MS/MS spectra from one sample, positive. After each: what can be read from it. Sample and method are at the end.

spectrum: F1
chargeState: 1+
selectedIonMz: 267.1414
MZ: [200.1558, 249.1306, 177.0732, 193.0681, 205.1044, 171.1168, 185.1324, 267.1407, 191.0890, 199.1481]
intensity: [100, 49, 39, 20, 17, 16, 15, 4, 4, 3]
annotation: ["C15H20+•", "C15H21OS+ (H2O lost)", "C11H13S+ (C4H10O2 lost)", "C11H13OS+ (C4H10O lost)", "C13H17S+ (C2H6O2 lost)", "C13H15+ (C2H8O2S lost)", "C14H17+ (CH6O2S lost)", "precursor", null, null]
-> The ion is C15H23O2S+. RT 8.1 min.

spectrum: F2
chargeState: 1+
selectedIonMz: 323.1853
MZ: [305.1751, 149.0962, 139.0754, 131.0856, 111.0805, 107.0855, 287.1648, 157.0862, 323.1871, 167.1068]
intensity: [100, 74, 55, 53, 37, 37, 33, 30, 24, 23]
annotation: ["C18H25O4+ (H2O lost)", null, "C8H11O2+", "C10H11+", "C7H11O+", "C8H11+", "C18H23O3+ (2 H2O lost)", "C8H13O3+", "precursor", "C10H15O2+"]
-> The ion is C18H27O5+. RT 8.1 min.

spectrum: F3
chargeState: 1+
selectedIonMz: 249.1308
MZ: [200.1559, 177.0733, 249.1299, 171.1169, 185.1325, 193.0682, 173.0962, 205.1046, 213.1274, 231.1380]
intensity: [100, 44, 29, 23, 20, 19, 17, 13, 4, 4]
annotation: ["C15H20+•", "C11H13S+ (C4H8O lost)", "precursor", "C13H15+ (C2H6OS lost)", "C14H17+ (CH4OS lost)", "C11H13OS+ (C4H8 lost)", "C12H13O+ (C3H8S lost)", "C13H17S+ (C2H4O lost)", "C15H17O+ (H4S lost)", null]
-> Tentative composition C15H21OS+. RT 8.1 min.

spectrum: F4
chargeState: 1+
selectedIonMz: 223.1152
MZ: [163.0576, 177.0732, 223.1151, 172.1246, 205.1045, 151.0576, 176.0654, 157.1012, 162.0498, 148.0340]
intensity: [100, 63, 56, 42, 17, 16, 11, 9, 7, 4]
annotation: ["C10H11S+ (C3H8O lost)", "C11H13S+ (C2H6O lost)", "precursor", "C13H16+•", "C13H17S+ (H2O lost)", "C9H11S+ (C4H8O lost)", "C11H12S+•", "C12H13+ (CH6OS lost)", null, null]
-> The ion is C13H19OS+. RT 8.1 min.

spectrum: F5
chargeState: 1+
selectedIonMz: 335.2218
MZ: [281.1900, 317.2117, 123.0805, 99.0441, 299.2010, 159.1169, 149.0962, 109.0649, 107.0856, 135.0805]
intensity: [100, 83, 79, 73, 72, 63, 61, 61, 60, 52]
annotation: ["C20H25O+ (3 H2O lost)", "C20H29O3+ (H2O lost)", null, "C5H7O2+", "C20H27O2+ (2 H2O lost)", "C12H15+", null, "C7H9O+", "C8H11+", null]
-> The ion is C20H31O4+. RT 8.1 min.

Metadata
Source given for the study: environmental samples
Acquired on: Q Exactive
Study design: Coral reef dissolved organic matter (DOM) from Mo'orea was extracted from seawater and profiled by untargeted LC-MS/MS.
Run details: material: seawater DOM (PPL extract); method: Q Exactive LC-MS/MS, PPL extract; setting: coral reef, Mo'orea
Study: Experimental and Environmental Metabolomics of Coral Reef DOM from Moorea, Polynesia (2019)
